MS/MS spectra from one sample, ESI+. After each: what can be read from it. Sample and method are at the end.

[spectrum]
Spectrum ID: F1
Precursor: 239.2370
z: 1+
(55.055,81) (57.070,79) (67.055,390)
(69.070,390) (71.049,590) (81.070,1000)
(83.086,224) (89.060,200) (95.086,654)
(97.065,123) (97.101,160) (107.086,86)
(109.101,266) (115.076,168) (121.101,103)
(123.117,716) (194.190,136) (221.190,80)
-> Ion formula C16H31O+; adduct and structure open. Observed at 3.2 min.
Fragment ions: 123.117 = C9H15+ (loss of C7H16O); 121.101 = C9H13+ (loss of C7H18O); 109.101 = C8H13+ (loss of C8H18O); 107.086 = C8H11+ (loss of C8H20O); 97.101 = C7H13+ (loss of C9H18O); 97.065 = C6H9O+ (loss of C10H22); 95.086 = C7H11+ (loss of C9H20O); 83.086 = C6H11+ (loss of C10H20O); 81.070 = C6H9+ (loss of C10H22O); 71.049 = C4H7O+ (loss of C12H24); 69.070 = C5H9+ (loss of C11H22O); 67.055 = C5H7+ (loss of C11H24O); 57.070 = C4H9+ (loss of C12H22O); 55.055 = C4H7+ (loss of C12H24O)

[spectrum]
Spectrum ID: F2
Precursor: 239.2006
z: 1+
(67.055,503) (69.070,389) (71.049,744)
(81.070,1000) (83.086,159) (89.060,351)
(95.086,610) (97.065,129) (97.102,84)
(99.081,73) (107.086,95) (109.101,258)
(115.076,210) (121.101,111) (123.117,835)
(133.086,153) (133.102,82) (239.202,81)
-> Ion formula C15H27O2+; adduct and structure open. Observed at 3.3 min.
Fragment ions: 239.202 = precursor; 123.117 = C9H15+ (loss of C6H12O2); 121.101 = C9H13+ (loss of C6H14O2); 115.076 = C6H11O2+ (loss of C9H16); 109.101 = C8H13+ (loss of C7H14O2); 107.086 = C8H11+ (loss of C7H16O2); 99.081 = C6H11O+ (loss of C9H16O); 97.102 = C7H13+ (loss of C8H14O2); 97.065 = C6H9O+ (loss of C9H18O); 95.086 = C7H11+ (loss of C8H16O2); 83.086 = C6H11+ (loss of C9H16O2); 81.070 = C6H9+ (loss of C9H18O2); 71.049 = C4H7O+ (loss of C11H20O); 69.070 = C5H9+ (loss of C10H18O2); 67.055 = C5H7+ (loss of C10H20O2)

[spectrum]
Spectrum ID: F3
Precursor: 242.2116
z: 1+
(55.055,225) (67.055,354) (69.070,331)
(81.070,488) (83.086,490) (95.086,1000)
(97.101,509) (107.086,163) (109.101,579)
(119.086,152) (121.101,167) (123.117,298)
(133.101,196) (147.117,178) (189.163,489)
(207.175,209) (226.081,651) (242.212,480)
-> Ion formula C14H28NO2+; adduct and structure open. Observed at 3.6 min.
Fragment ions: 242.212 = precursor; 207.175 = C14H23O+ (loss of H2O + NH3); 189.163 = C14H21+ (loss of 2 H2O + NH3); 147.117 = C11H15+ (loss of C3H13NO2); 133.101 = C10H13+ (loss of C4H15NO2); 123.117 = C9H15+ (loss of C5H13NO2); 121.101 = C9H13+ (loss of C5H15NO2); 119.086 = C9H11+ (loss of C5H17NO2); 109.101 = C8H13+ (loss of C6H15NO2); 107.086 = C8H11+ (loss of C6H17NO2); 97.101 = C7H13+ (loss of C7H15NO2); 95.086 = C7H11+ (loss of C7H17NO2); 83.086 = C6H11+ (loss of C8H17NO2); 81.070 = C6H9+ (loss of C8H19NO2); 69.070 = C5H9+ (loss of C9H19NO2); 67.055 = C5H7+ (loss of C9H21NO2); 55.055 = C4H7+ (loss of C10H21NO2)

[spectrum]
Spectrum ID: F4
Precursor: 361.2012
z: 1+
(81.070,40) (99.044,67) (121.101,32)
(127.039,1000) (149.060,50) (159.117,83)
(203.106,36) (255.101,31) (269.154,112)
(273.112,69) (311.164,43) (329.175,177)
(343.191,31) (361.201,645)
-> Ion formula C21H29O5+; adduct and structure open. Observed at 3.4 min.
Fragment ions: 361.201 = precursor; 329.175 = C20H25O4+ (loss of CH4O); 311.164 = C20H23O3+ (loss of CH6O2); 273.112 = C16H17O4+ (loss of C5H12O); 269.154 = C18H21O2+ (loss of C3H8O3); 159.117 = C12H15+; 149.060 = C9H9O2+; 127.039 = C6H7O3+; 99.044 = C5H7O2+

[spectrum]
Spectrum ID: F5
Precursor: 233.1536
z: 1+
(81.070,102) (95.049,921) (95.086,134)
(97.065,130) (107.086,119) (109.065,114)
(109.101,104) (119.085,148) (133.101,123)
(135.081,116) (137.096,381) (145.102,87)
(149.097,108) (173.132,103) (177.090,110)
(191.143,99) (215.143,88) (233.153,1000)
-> Ion formula C15H21O2+; adduct and structure open. Observed at 3.5 min.
Fragment ions: 233.153 = precursor; 215.143 = C15H19O+ (loss of H2O); 191.143 = C13H19O+ (loss of C2H2O); 177.090 = C11H13O2+ (loss of C4H8); 173.132 = C13H17+ (loss of C2H4O2); 149.097 = C10H13O+ (loss of C5H8O); 145.102 = C11H13+ (loss of C4H8O2); 137.096 = C9H13O+ (loss of C6H8O); 135.081 = C9H11O+ (loss of C6H10O); 133.101 = C10H13+ (loss of C5H8O2); 119.085 = C9H11+ (loss of C6H10O2); 109.101 = C8H13+ (loss of C7H8O2); 109.065 = C7H9O+ (loss of C8H12O); 107.086 = C8H11+ (loss of C7H10O2); 97.065 = C6H9O+ (loss of C9H12O); 95.086 = C7H11+ (loss of C8H10O2); 95.049 = C6H7O+ (loss of C9H14O); 81.070 = C6H9+ (loss of C9H12O2)

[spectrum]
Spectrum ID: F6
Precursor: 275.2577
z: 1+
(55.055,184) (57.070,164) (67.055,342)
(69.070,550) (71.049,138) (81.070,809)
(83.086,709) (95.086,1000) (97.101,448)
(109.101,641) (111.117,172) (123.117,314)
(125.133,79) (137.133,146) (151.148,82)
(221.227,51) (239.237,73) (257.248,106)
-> C16H35O3+; most likely C16H34O3 as [M+H]+. No structure assigned. Observed at 3.2 min.
Fragment ions: 257.248 = C16H33O2+ (loss of H2O); 239.237 = C16H31O+ (loss of 2 H2O); 221.227 = C16H29+ (loss of 3 H2O); 151.148 = C11H19+ (loss of C5H16O3); 137.133 = C10H17+ (loss of C6H18O3); 125.133 = C9H17+ (loss of C7H18O3); 123.117 = C9H15+ (loss of C7H20O3); 111.117 = C8H15+ (loss of C8H20O3); 109.101 = C8H13+ (loss of C8H22O3); 97.101 = C7H13+ (loss of C9H22O3); 95.086 = C7H11+ (loss of C9H24O3); 83.086 = C6H11+ (loss of C10H24O3); 81.070 = C6H9+ (loss of C10H26O3); 71.049 = C4H7O+; 69.070 = C5H9+; 67.055 = C5H7+; 57.070 = C4H9+; 55.055 = C4H7+

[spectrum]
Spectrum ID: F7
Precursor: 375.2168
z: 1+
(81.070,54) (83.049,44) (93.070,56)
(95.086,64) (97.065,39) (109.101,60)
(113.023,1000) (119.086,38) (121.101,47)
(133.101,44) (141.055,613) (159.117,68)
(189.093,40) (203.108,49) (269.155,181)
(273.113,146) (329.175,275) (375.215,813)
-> Ion formula C22H31O5+; adduct and structure open. Observed at 3.6 min.
Fragment ions: 375.215 = precursor; 329.175 = C20H25O4+ (loss of C2H6O); 273.113 = C16H17O4+ (loss of C6H14O); 269.155 = C18H21O2+ (loss of C4H10O3); 203.108 = C13H15O2+ (loss of C9H16O3); 159.117 = C12H15+; 141.055 = C7H9O3+; 133.101 = C10H13+; 121.101 = C9H13+; 113.023 = C5H5O3+; 109.101 = C8H13+; 95.086 = C7H11+; 93.070 = C7H9+; 83.049 = C5H7O+; 81.070 = C6H9+

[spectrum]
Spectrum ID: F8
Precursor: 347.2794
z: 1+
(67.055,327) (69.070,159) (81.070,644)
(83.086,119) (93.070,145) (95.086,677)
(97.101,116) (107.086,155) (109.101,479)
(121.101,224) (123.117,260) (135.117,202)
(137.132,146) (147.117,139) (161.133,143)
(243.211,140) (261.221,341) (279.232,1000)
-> C19H39O5+; most likely C19H38O5 as [M+H]+. No structure assigned. Observed at 3.5 min.
Ranked candidates for C19H38O5 [M+H]+: methyl 9,10,18-trihydroxyoctadecanoate, COC(=O)CCCCCCCC(O)C(O)CCCCCCCCO, p=0.04; 9,18-dihydroxy-10-methoxyoctadecanoic acid, COC(CCCCCCCCO)C(O)CCCCCCCC(=O)O, p=0.04; 10,18-dihydroxy-9-methoxyoctadecanoic acid, COC(CCCCCCCC(=O)O)C(O)CCCCCCCCO, p=0.04; none of these, p=0.88
Fragment ions: 279.232 = C18H31O2+ (loss of CH8O3); 261.221 = C18H29O+ (loss of CH10O4); 243.211 = C18H27+ (loss of CH12O5); 161.133 = C12H17+ (loss of C7H22O5); 147.117 = C11H15+; 137.132 = C10H17+; 135.117 = C10H15+; 123.117 = C9H15+; 121.101 = C9H13+; 109.101 = C8H13+; 107.086 = C8H11+; 97.101 = C7H13+; 95.086 = C7H11+; 93.070 = C7H9+; 83.086 = C6H11+; 81.070 = C6H9+; 69.070 = C5H9+; 67.055 = C5H7+

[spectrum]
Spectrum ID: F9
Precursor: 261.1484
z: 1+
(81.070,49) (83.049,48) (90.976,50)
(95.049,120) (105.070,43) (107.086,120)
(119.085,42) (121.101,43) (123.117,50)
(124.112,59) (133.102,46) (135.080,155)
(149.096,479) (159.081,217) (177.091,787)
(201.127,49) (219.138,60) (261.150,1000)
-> Ion formula C16H21O3+; adduct and structure open. Observed at 3.5 min.
Fragment ions: 261.150 = precursor; 219.138 = C14H19O2+ (loss of C2H2O); 201.127 = C14H17O+ (loss of C2H4O2); 177.091 = C11H13O2+ (loss of C5H8O); 159.081 = C11H11O+ (loss of C5H10O2); 149.096 = C10H13O+ (loss of C6H8O2); 135.080 = C9H11O+ (loss of C7H10O2); 133.102 = C10H13+ (loss of C6H8O3); 123.117 = C9H15+ (loss of C7H6O3); 121.101 = C9H13+ (loss of C7H8O3); 119.085 = C9H11+ (loss of C7H10O3); 107.086 = C8H11+ (loss of C8H10O3); 105.070 = C8H9+ (loss of C8H12O3); 95.049 = C6H7O+ (loss of C10H14O2); 83.049 = C5H7O+ (loss of C11H14O2); 81.070 = C6H9+ (loss of C10H12O3)

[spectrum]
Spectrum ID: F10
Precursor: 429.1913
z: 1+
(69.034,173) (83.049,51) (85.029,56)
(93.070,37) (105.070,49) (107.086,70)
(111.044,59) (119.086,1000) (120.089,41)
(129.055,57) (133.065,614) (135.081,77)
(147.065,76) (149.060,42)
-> Ion formula C24H29O7+; adduct and structure open. Observed at 3.5 min.
Fragment ions: 149.060 = C9H9O2+; 147.065 = C6H11O4+; 135.081 = C9H11O+; 133.065 = C9H9O+; 129.055 = C6H9O3+; 119.086 = C9H11+; 111.044 = C6H7O2+; 107.086 = C8H11+; 105.070 = C8H9+; 85.029 = C4H5O2+; 83.049 = C5H7O+; 69.034 = C4H5O+

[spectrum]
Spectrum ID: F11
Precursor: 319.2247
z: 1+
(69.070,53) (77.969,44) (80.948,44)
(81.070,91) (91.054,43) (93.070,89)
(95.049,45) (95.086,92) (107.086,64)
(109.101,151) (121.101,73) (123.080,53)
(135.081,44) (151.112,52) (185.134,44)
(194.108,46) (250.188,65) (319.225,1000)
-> Ion formula C18H32NaO3+; adduct and structure open. This ion alone may not settle the call. Observed at 3.6 min.
Fragment ions: 319.225 = precursor; 151.112 = C10H15O+ (loss of C8H17NaO2); 135.081 = C9H11O+ (loss of C9H21NaO2); 123.080 = C8H11O+ (loss of C10H21NaO2); 121.101 = C9H13+ (loss of C9H19NaO3); 109.101 = C8H13+; 107.086 = C8H11+; 95.086 = C7H11+; 95.049 = C6H7O+; 93.070 = C7H9+; 91.054 = C7H7+; 81.070 = C6H9+; 69.070 = C5H9+

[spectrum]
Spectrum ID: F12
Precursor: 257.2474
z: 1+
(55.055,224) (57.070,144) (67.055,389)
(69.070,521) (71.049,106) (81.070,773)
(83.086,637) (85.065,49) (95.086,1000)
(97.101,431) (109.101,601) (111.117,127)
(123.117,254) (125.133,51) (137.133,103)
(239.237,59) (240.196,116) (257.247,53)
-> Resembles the [M+H]+ spectrum of FA 16:1 (m/z 255.2319); the precursor differs by +H2. So [M+H]+ of C16H32O2. Probably two more hydrogens (a reduced form); the site is not known. The formula is firmer than the structure. Observed at 3.2 min.
Fragment ions: 257.247 = precursor; 239.237 = C16H31O+ (loss of H2O); 137.133 = C10H17+ (loss of C6H16O2); 125.133 = C9H17+ (loss of C7H16O2); 123.117 = C9H15+ (loss of C7H18O2); 111.117 = C8H15+ (loss of C8H18O2); 109.101 = C8H13+ (loss of C8H20O2); 97.101 = C7H13+ (loss of C9H20O2); 95.086 = C7H11+ (loss of C9H22O2); 85.065 = C5H9O+ (loss of C11H24O); 83.086 = C6H11+ (loss of C10H22O2); 81.070 = C6H9+ (loss of C10H24O2); 71.049 = C4H7O+ (loss of C12H26O); 69.070 = C5H9+ (loss of C11H24O2); 67.055 = C5H7+ (loss of C11H26O2); 57.070 = C4H9+; 55.055 = C4H7+

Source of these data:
Source given for the study: environmental samples
Acquired on: Q Exactive
Preparation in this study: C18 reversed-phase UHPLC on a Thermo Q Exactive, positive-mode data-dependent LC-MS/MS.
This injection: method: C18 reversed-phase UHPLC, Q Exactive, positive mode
Project: EMP 500 Metabolomics
MassIVE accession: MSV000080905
